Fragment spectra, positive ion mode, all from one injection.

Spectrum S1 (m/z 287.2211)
69.0699 [100] (C5H9+)
111.1166 [66] (C8H15+ (loss of C8H16O4))
119.0854 [31] (C9H11+ (loss of C7H20O4))
98.9839 [20]
135.0808 [7] (C9H11O+ (loss of C7H20O3))
124.9995 [6]
62.9996 [6]
64.9964 [5]
75.0258 [5]
223.1580 [5]
107.0488 [5] (C7H7O+ (loss of C9H24O3))
135.1019 [4] (C6H15O3+ (loss of C10H16O))
158.0528 [4]
Result: [M+H]+ of C16H30O4: 2,2,4-Trimethyl-1,3-pentadienol diisobutyrate, CC(C)C(=O)OCC(C)(C)C(OC(=O)C(C)C)C(C)C. Class: Carboxylic acids and derivatives. Estimated probability 0.94. tR 6.5 min.
Candidates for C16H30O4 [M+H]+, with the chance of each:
- 94% 2,2,4-Trimethyl-1,3-pentadienol diisobutyrate, CC(C)C(=O)OCC(C)(C)C(OC(=O)C(C)C)C(C)C
- 6% not listed

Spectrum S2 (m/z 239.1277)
105.0336 [100] (C7H5O+ (loss of C6H14O3))
163.0755 [92] (C10H11O2+ (loss of C3H8O2))
59.0493 [21] (C3H7O+ (loss of C10H12O3))
131.0490 [13] (C9H7O+ (loss of C4H12O3))
179.0706 [11] (C10H11O3+ (loss of C3H8O))
221.0820 [10]
191.0708 [10] (C11H11O3+ (loss of C2H8O))
103.9966 [7]
98.0903 [5]
100.9816 [5]
Result: Ion C13H19O4+, likely [M+H]+ of C13H18O4; structure open. Estimated probability 0.95. tR 6.5 min.
Candidates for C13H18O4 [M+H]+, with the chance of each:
- 14% 2-[2-(2-methoxyethoxy)ethoxy]-1-phenylethanone, COCCOCCOCC(=O)c1ccccc1
- 9% 1-(2-hydroxypropoxy)propan-2-yl benzoate, CC(O)COCC(C)OC(=O)c1ccccc1
- 77% not listed

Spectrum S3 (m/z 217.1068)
155.0697 [100] (C8H11O3+ (loss of C2H6O2))
173.0804 [86] (C8H13O4+ (loss of C2H4O))
217.1061 [62] (precursor)
111.0438 [48] (C6H7O2+ (loss of C4H10O3))
83.0488 [20] (C5H7O+ (loss of C5H10O4))
69.0698 [17] (C5H9+ (loss of C5H8O5))
101.0595 [12] (C5H9O2+ (loss of C5H8O3))
156.9660 [11]
111.1165 [11] (C8H15+ (loss of C2H2O5))
170.8851 [9]
199.0951 [8] (C10H15O4+ (loss of H2O))
158.8892 [5]
89.0595 [5] (C4H9O2+ (loss of C6H8O3))
109.9133 [4]
Result: Composition C10H17O5+; not identified further. Estimated probability 0.93. tR 6.6 min.

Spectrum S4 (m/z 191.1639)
59.0493 [100] (C3H7O+ (loss of C7H16O2))
105.9630 [25]
101.0599 [20] (C5H9O2+ (loss of C5H14O))
57.0700 [20] (C4H9+ (loss of C6H14O3))
59.9401 [13]
73.0647 [8] (C4H9O+ (loss of C6H14O2))
149.9532 [8]
56.9060 [7]
104.9132 [7]
107.0283 [7]
154.9670 [6]
56.0811 [5]
100.0815 [5]
Result: Ion C10H23O3+, likely [M+H]+ of C10H22O3; structure open. Class: Organooxygen compounds. Estimated probability 0.96. tR 6.6 min.
Candidates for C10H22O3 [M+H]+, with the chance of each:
- 11% 1-(1-butoxypropan-2-yloxy)propan-2-ol, CCCCOCC(C)OCC(C)O
- 9% 3-(3-butoxypropoxy)propan-1-ol, CCCCOCCCOCCCO (in silico)
- 80% not listed

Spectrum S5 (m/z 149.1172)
73.0647 [100] (C4H9O+ (loss of C3H8O2))
59.0493 [52] (C3H7O+ (loss of C4H10O2))
121.0283 [21]
132.0034 [20]
130.9663 [12]
89.9397 [8]
105.0325 [6]
122.0193 [6]
104.0084 [5]
74.0678 [5]
96.0328 [4]
Result: Ion C7H17O3+, likely [M+H]+ of C7H16O3; structure open. Class: Organooxygen compounds. Estimated probability 0.98. tR 6.6 min.

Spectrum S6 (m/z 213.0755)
140.0464 [100] (C7H8O3+•)
84.9595 [80]
163.0385 [78] (C9H7O3+ (loss of CH6O2))
155.0700 [72] (C8H11O3+ (loss of C2H2O2))
151.0385 [70] (C8H7O3+ (loss of C2H6O2))
125.0596 [59] (C7H9O2+ (loss of C3H4O3))
135.0440 [54] (C8H7O2+ (loss of C2H6O3))
154.9668 [53]
107.0491 [51] (C7H7O+ (loss of C3H6O4))
165.0547 [47] (C9H9O3+ (loss of CH4O2))
109.0282 [40] (C6H5O2+ (loss of C4H8O3))
195.0911 [24]
149.0597 [23] (C9H9O2+ (loss of CH2O2 + H2O))
81.0333 [23] (C5H5O+ (loss of C5H8O4))
167.0702 [23] (C9H11O3+ (loss of CH2O2))
141.0543 [21] (C7H9O3+ (loss of C3H4O2))
95.0852 [16] (C7H11+ (loss of C3H2O5))
153.0544 [15] (C8H9O3+ (loss of C2H4O2))
125.9860 [15]
109.1007 [14]
177.0550 [14] (C10H9O3+ (loss of 2 H2O))
113.9400 [14]
195.0649 [13] (C10H11O4+ (loss of H2O))
93.0698 [12] (C7H9+ (loss of C3H4O5))
172.9771 [12]
81.0697 [12] (C6H9+ (loss of C4H4O5))
69.0699 [11] (C5H9+ (loss of C5H4O5))
126.9714 [11]
Result: Ion C10H13O5+, likely [M+H]+ of C10H12O5; structure open. Estimated probability 0.97. tR 6.7 min.
Candidates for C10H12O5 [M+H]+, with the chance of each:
- 10% Danielone, COc1cc(C(=O)CO)cc(OC)c1O
- 90% not listed

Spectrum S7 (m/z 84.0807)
84.0805 [100] (precursor)
55.0544 [31] (C4H7+ (loss of CH3N))
67.0165 [28]
67.0542 [22] (C5H7+ (loss of NH3))
56.0495 [19] (C3H6N+ (loss of C2H4))
56.9648 [16]
Result: Composition C5H10N+; not identified further. Estimated probability 1.00. tR 6.7 min.

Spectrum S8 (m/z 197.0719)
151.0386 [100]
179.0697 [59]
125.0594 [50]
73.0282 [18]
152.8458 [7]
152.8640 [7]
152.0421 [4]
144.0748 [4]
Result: Unknown. tR 6.9 min.

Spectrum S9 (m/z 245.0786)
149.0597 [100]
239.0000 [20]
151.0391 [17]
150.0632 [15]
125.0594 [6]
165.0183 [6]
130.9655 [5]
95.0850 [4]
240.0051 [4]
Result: No confident match or formula. tR 6.9 min.

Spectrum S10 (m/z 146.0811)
146.0809 [100] (precursor)
100.0755 [94] (C5H10NO+ (loss of CH2O2))
82.0650 [16] (C5H8N+ (loss of CH2O2 + H2O))
86.0599 [15] (C4H8NO+ (loss of C2H4O2))
128.9506 [13]
96.9608 [8]
124.0147 [7]
122.0191 [6]
128.0707 [6] (C6H10NO2+ (loss of H2O))
104.0084 [4]
101.0788 [4]
75.0258 [4]
Result: Ion C6H12NO3+, likely [M+H]+ of C6H11NO3; structure open. Class: Carboxylic acids and derivatives. Estimated probability 0.97. tR 6.9 min.
Candidates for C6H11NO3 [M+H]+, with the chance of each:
- 7% CN1CC(O)CC1C(=O)O
- 6% O=C(O)C1CCC(O)CN1
- 87% not listed

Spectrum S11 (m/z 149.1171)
73.0647 [100] (C4H9O+ (loss of C3H8O2))
59.0493 [53] (C3H7O+ (loss of C4H10O2))
121.0282 [23]
132.0035 [18]
130.9663 [11]
89.9397 [8]
104.0083 [7]
105.0328 [6]
122.0192 [5]
Result: Ion C7H17O3+, likely [M+H]+ of C7H16O3; structure open. Class: Organooxygen compounds. Estimated probability 0.98. tR 6.9 min.

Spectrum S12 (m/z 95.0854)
95.0853 [100] (precursor)
67.0543 [82] (C5H7+ (loss of C2H4))
77.0229 [14]
68.0492 [11]
79.0207 [11]
77.0384 [9]
55.0545 [8] (C4H7+ (loss of C3H4))
71.0290 [7]
65.9417 [6]
62.0614 [6]
Result: Composition C7H11+; not identified further. May be an in-source fragment. Estimated probability 1.00. tR 7.0 min.

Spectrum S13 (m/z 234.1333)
217.1065 [100] (C10H17O5+ (loss of NH3))
173.0805 [59] (C8H13O4+ (loss of C2H7NO))
155.0698 [40] (C8H11O3+ (loss of C2H9NO2))
189.0204 [26]
111.0438 [21] (C6H7O2+ (loss of C4H13NO3))
175.0749 [17]
163.0046 [14]
100.1121 [11]
199.0955 [11] (C10H15O4+ (loss of H2O + NH3))
207.0312 [10]
144.9944 [7]
218.1107 [7]
83.0487 [7] (C5H7O+ (loss of C5H13NO4))
175.9762 [6]
81.0333 [6] (C5H5O+ (loss of C5H15NO4))
113.9632 [6]
101.0596 [5] (C5H9O2+ (loss of C5H11NO3))
185.0588 [5]
217.1948 [5]
Result: Composition C10H20NO5+; not identified further. Estimated probability 1.00. tR 7.0 min.

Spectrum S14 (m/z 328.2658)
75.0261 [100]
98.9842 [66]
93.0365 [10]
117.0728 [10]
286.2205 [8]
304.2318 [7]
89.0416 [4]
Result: No annotation. tR 7.1 min.

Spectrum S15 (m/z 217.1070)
155.0700 [100] (C8H11O3+ (loss of C2H6O2))
173.0807 [77] (C8H13O4+ (loss of C2H4O))
217.1065 [55] (precursor)
111.0439 [48] (C6H7O2+ (loss of C4H10O3))
83.0490 [23] (C5H7O+ (loss of C5H10O4))
69.0699 [17] (C5H9+ (loss of C5H8O5))
111.1165 [11] (C8H15+ (loss of C2H2O5))
101.0597 [11] (C5H9O2+ (loss of C5H8O3))
199.0962 [9] (C10H15O4+ (loss of H2O))
89.0597 [7] (C4H9O2+ (loss of C6H8O3))
55.0543 [5] (C4H7+ (loss of C6H10O5))
129.0697 [4]
156.0730 [4]
Result: Composition C10H17O5+; not identified further. Estimated probability 0.99. tR 7.1 min.

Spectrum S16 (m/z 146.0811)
146.0809 [100] (precursor)
100.0755 [91] (C5H10NO+ (loss of CH2O2))
86.0600 [13] (C4H8NO+ (loss of C2H4O2))
128.9504 [13]
82.0650 [12] (C5H8N+ (loss of CH2O2 + H2O))
96.9608 [9]
124.0144 [8]
128.0704 [7] (C6H10NO2+ (loss of H2O))
104.0088 [6]
105.9536 [5]
122.0191 [5]
Result: Ion C6H12NO3+, likely [M+H]+ of C6H11NO3; structure open. Class: Carboxylic acids and derivatives. Estimated probability 0.97. tR 7.1 min.
Candidates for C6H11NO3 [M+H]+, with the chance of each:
- 7% CN1CC(O)CC1C(=O)O
- 6% O=C(O)C1CCC(O)CN1
- 87% not listed

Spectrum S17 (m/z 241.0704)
195.0648 [100] (C10H11O4+ (loss of CH2O2))
197.0441 [75] (C9H9O5+ (loss of C2H4O))
171.0650 [48] (C8H11O4+ (loss of C3H2O2))
139.0389 [43] (C7H7O3+ (loss of C4H6O3))
200.2011 [30]
151.0751 [29] (C9H11O2+ (loss of C2H2O4))
141.9586 [22]
167.0703 [20] (C9H11O3+ (loss of C2H2O3))
241.0701 [18] (precursor)
223.0599 [12] (C11H11O5+ (loss of H2O))
181.0497 [12] (C9H9O4+ (loss of C2H4O2))
156.0417 [11] (C7H8O4+•)
105.0334 [11] (C7H5O+ (loss of C4H8O5))
153.0546 [10] (C8H9O3+ (loss of C3H4O3))
59.0491 [10] (C3H7O+ (loss of C8H6O5))
164.0782 [9]
213.0751 [8] (C10H13O5+ (loss of CO))
97.9683 [8]
57.0699 [8] (C4H9+ (loss of C7H4O6))
163.0387 [8] (C9H7O3+ (loss of C2H6O3))
151.0393 [8] (C8H7O3+ (loss of C3H6O3))
159.9463 [8]
196.0683 [8]
107.0488 [7] (C7H7O+ (loss of C4H6O5))
149.0232 [7] (C8H5O3+ (loss of C3H8O3))
177.0545 [7] (C10H9O3+ (loss of CH2O2 + H2O))
106.0365 [6]
197.0822 [6]
Result: Ion C11H13O6+, likely [M+H]+ of C11H12O6; structure open. Estimated probability 0.98. tR 7.1 min.

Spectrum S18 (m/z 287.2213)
69.0699 [100] (C5H9+)
111.1166 [69] (C8H15+ (loss of C8H16O4))
119.0854 [27] (C9H11+ (loss of C7H20O4))
98.9840 [18]
151.0388 [16]
135.0804 [10] (C9H11O+ (loss of C7H20O3))
124.9995 [7]
232.2248 [5]
107.0492 [4] (C7H7O+ (loss of C9H24O3))
119.8919 [4]
263.9836 [4]
238.2672 [4]
Result: [M+H]+ of C16H30O4: 2,2,4-Trimethyl-1,3-pentadienol diisobutyrate, CC(C)C(=O)OCC(C)(C)C(OC(=O)C(C)C)C(C)C. Class: Carboxylic acids and derivatives. Estimated probability 0.94. tR 7.1 min.
Candidates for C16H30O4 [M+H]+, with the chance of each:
- 94% 2,2,4-Trimethyl-1,3-pentadienol diisobutyrate, CC(C)C(=O)OCC(C)(C)C(OC(=O)C(C)C)C(C)C
- 6% not listed

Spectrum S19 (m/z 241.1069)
195.0648 [100] (C10H11O4+ (loss of C2H6O))
151.0389 [62] (C8H7O3+ (loss of C4H10O2))
151.0753 [49] (C9H11O2+ (loss of C3H6O3))
223.0961 [43] (C12H15O4+ (loss of H2O))
125.0597 [42] (C7H9O2+ (loss of C5H8O3))
197.0444 [26] (C9H9O5+ (loss of C3H8))
123.0437 [21] (C7H7O2+ (loss of C5H10O3))
171.0654 [17] (C8H11O4+ (loss of C4H6O))
99.0439 [16] (C5H7O2+ (loss of C7H10O3))
167.0704 [15] (C9H11O3+ (loss of C3H6O2))
200.2000 [14]
139.0389 [14] (C7H7O3+ (loss of C5H10O2))
95.0490 [14] (C6H7O+ (loss of C6H10O4))
179.0705 [14] (C10H11O3+ (loss of C2H6O2))
141.9585 [13]
73.0282 [13] (C3H5O2+ (loss of C9H12O3))
117.0543 [12] (C5H9O3+ (loss of C7H8O2))
110.0362 [11] (C6H6O2+•)
241.1073 [10] (precursor)
223.0604 [9]
121.0648 [9] (C8H9O+ (loss of C4H8O4))
177.0547 [5] (C10H9O3+ (loss of C2H8O2))
156.0413 [4]
Result: Ion C12H17O5+, likely [M+H]+ of C12H16O5; structure open. Estimated probability 0.96. tR 7.2 min.

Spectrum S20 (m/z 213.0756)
151.0752 [100] (C9H11O2+ (loss of CH2O3))
195.0287 [58]
84.9596 [45]
195.1020 [32]
151.0391 [28] (C8H7O3+ (loss of C2H6O2))
154.9669 [27]
125.0597 [26] (C7H9O2+ (loss of C3H4O3))
155.0697 [25] (C8H11O3+ (loss of C2H2O2))
140.0462 [24] (C7H8O3+•)
107.0490 [21] (C7H7O+ (loss of C3H6O4))
163.0389 [20] (C9H7O3+ (loss of CH6O2))
165.0546 [19] (C9H9O3+ (loss of CH4O2))
167.0704 [17] (C9H11O3+ (loss of CH2O2))
91.0542 [16] (C7H7+ (loss of C3H6O5))
81.0334 [16] (C5H5O+ (loss of C5H8O4))
149.0597 [16] (C9H9O2+ (loss of CH2O2 + H2O))
119.0490 [15] (C8H7O+ (loss of C2H6O4))
153.0549 [15] (C8H9O3+ (loss of C2H4O2))
135.0442 [15] (C8H7O2+ (loss of C2H6O3))
125.9861 [13]
131.9301 [8]
79.0541 [7] (C6H7+ (loss of C4H6O5))
126.9721 [7]
107.0852 [7] (C8H11+ (loss of C2H2O5))
95.0489 [7] (C6H7O+ (loss of C4H6O4))
95.0855 [6] (C7H11+ (loss of C3H2O5))
195.0653 [6] (C10H11O4+ (loss of H2O))
141.0003 [6]
Result: Ion C10H13O5+, likely [M+H]+ of C10H12O5; structure open. Estimated probability 0.99. tR 7.2 min.

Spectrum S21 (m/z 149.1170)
73.0647 [100] (C4H9O+ (loss of C3H8O2))
59.0493 [58] (C3H7O+ (loss of C4H10O2))
121.0282 [24]
132.0034 [16]
130.9660 [8]
89.9398 [5]
104.0083 [5]
105.0326 [5]
96.0331 [5]
74.0679 [5]
122.0190 [4]
Result: Ion C7H17O3+, likely [M+H]+ of C7H16O3; structure open. Class: Organooxygen compounds. Estimated probability 0.97. tR 7.3 min.

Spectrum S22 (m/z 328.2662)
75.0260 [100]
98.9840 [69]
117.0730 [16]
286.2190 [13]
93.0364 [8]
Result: Not annotated. tR 7.3 min.

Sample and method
Listed for the study as a whole: Aspergillaceae sp., Meruliaceae sp.
Instrument: Q Exactive Plus
This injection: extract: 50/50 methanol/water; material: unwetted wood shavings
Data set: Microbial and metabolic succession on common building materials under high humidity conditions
